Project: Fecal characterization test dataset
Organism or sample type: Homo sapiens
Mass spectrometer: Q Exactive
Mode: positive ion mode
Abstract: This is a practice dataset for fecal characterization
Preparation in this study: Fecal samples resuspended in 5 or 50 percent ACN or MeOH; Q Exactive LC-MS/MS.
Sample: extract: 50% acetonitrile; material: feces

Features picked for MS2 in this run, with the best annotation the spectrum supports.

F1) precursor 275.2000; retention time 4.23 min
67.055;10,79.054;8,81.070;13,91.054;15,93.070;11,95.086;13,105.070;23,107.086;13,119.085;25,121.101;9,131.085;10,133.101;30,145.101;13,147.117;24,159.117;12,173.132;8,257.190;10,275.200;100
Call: Ion formula C18H27O2+; adduct and structure open. Class: Fatty Acyls. Confidence 1.00.
Fragment ions: 67.055 = C5H7+; 79.054 = C6H7+; 81.070 = C6H9+; 91.054 = C7H7+; 93.070 = C7H9+; 95.086 = C7H11+; 105.070 = C8H9+; 107.086 = C8H11+; 119.085 = C9H11+; 121.101 = C9H13+; 131.085 = C10H11+; 133.101 = C10H13+; 145.101 = C11H13+; 147.117 = C11H15+; 159.117 = C12H15+; 173.132 = C13H17+; 257.190 = C18H25O+; 275.200 = C18H27O2+ (precursor)

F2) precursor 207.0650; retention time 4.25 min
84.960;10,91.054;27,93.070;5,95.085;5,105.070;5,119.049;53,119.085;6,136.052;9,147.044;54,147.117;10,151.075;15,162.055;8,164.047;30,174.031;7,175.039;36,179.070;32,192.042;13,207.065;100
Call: Ion formula C11H11O4+; adduct and structure open. Confidence 1.00.
Fragment ions: 91.054 = C7H7+; 93.070 = C7H9+; 105.070 = C8H9+; 119.049 = C8H7O+; 119.085 = C9H11+; 136.052 = C8H8O2+•; 147.044 = C9H7O2+; 151.075 = C9H11O2+; 164.047 = C9H8O3+•; 174.031 = C10H6O3+•; 175.039 = C10H7O3+; 179.070 = C10H11O3+; 192.042 = C10H8O4+•; 207.065 = C11H11O4+ (precursor)

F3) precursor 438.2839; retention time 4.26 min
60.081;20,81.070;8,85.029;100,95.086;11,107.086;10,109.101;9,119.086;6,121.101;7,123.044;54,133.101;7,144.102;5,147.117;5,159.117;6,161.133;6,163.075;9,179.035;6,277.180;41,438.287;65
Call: acylcarnitine; CAR 17:4;O2; C24H39NO6; [M+H]+.
Fragment ions: 60.081 = C3H10N+; 81.070 = C6H9+; 85.029 = C4H5O2+; 95.086 = C7H11+; 107.086 = C8H11+; 109.101 = C8H13+; 119.086 = C9H11+; 121.101 = C9H13+; 123.044 = C7H7O2+; 133.101 = C10H13+; 144.102 = C7H14NO2+; 147.117 = C11H15+; 159.117 = C12H15+; 161.133 = C12H17+; 163.075 = C10H11O2+; 277.180 = C17H25O3+; 438.287 = C24H40NO6+ (precursor)

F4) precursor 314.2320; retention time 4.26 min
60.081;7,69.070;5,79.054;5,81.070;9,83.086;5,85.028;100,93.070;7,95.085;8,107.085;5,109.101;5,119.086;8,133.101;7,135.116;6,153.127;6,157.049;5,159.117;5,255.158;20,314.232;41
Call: Level 3: CAR 10:1 | C17H31NO4 | [M+H]+.
Fragment ions: 60.081 = C3H10N+; 69.070 = C5H9+; 79.054 = C6H7+; 81.070 = C6H9+; 83.086 = C6H11+; 85.028 = C4H5O2+; 93.070 = C7H9+; 95.085 = C7H11+; 107.085 = C8H11+; 109.101 = C8H13+; 119.086 = C9H11+; 133.101 = C10H13+; 135.116 = C10H15+; 153.127 = C10H17O+; 157.049 = C7H9O4+; 159.117 = C12H15+; 255.158 = C14H23O4+; 314.232 = C17H32NO4+ (precursor)

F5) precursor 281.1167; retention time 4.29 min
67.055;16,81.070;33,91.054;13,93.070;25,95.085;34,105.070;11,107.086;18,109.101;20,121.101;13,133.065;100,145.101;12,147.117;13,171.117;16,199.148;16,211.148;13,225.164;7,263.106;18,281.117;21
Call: Ion formula C18H17O3+; adduct and structure open. Confidence 0.98.
Fragment ions: 67.055 = C5H7+; 81.070 = C6H9+; 91.054 = C7H7+; 93.070 = C7H9+; 95.085 = C7H11+; 105.070 = C8H9+; 107.086 = C8H11+; 133.065 = C9H9O+; 145.101 = C11H13+; 263.106 = C18H15O2+; 281.117 = C18H17O3+ (precursor)

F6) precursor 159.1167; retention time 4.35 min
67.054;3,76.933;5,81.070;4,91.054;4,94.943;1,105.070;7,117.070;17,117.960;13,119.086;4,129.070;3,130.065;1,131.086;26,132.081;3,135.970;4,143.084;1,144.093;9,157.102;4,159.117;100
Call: Ion formula C12H15+; adduct and structure open. Confidence 1.00.
Fragment ions: 67.054 = C5H7+; 81.070 = C6H9+; 91.054 = C7H7+; 105.070 = C8H9+; 117.070 = C9H9+; 119.086 = C9H11+; 129.070 = C10H9+; 131.086 = C10H11+; 144.093 = C11H12+•; 159.117 = C12H15+ (precursor)

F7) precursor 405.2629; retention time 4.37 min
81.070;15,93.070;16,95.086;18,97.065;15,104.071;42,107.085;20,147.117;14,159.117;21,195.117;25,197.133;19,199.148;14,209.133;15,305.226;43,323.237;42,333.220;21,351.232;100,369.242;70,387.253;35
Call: Level 2: 3a-7,12-diketo-cholanic-acid | C24H36O5 | [M+H]+ | CC(CCC(=O)O)C1CCC2C3C(=O)CC4CC(O)CCC4(C)C3CC(=O)C12C. Class: Lipids and lipid-like molecules > Steroids and steroid derivatives.
Fragment ions: 93.070 = C7H9+; 95.086 = C7H11+; 107.085 = C8H11+; 147.117 = C11H15+; 159.117 = C12H15+; 195.117 = C15H15+; 197.133 = C15H17+; 199.148 = C15H19+; 209.133 = C16H17+; 305.226 = C23H29+; 323.237 = C23H31O+; 351.232 = C24H31O2+; 369.242 = C24H33O3+; 387.253 = C24H35O4+

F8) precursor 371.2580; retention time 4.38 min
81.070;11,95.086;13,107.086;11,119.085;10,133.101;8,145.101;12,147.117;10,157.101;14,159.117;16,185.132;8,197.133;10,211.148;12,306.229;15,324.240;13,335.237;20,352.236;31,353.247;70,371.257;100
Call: Ion formula C24H35O3+; adduct and structure open. Class: Steroids and steroid derivatives. Possibly formed in the source. Confidence 1.00.
Fragment ions: 81.070 = C6H9+; 95.086 = C7H11+; 107.086 = C8H11+; 119.085 = C9H11+; 133.101 = C10H13+; 145.101 = C11H13+; 147.117 = C11H15+; 157.101 = C12H13+; 159.117 = C12H15+; 185.132 = C14H17+; 197.133 = C15H17+; 211.148 = C16H19+; 335.237 = C24H31O+; 353.247 = C24H33O2+; 371.257 = C24H35O3+ (precursor)
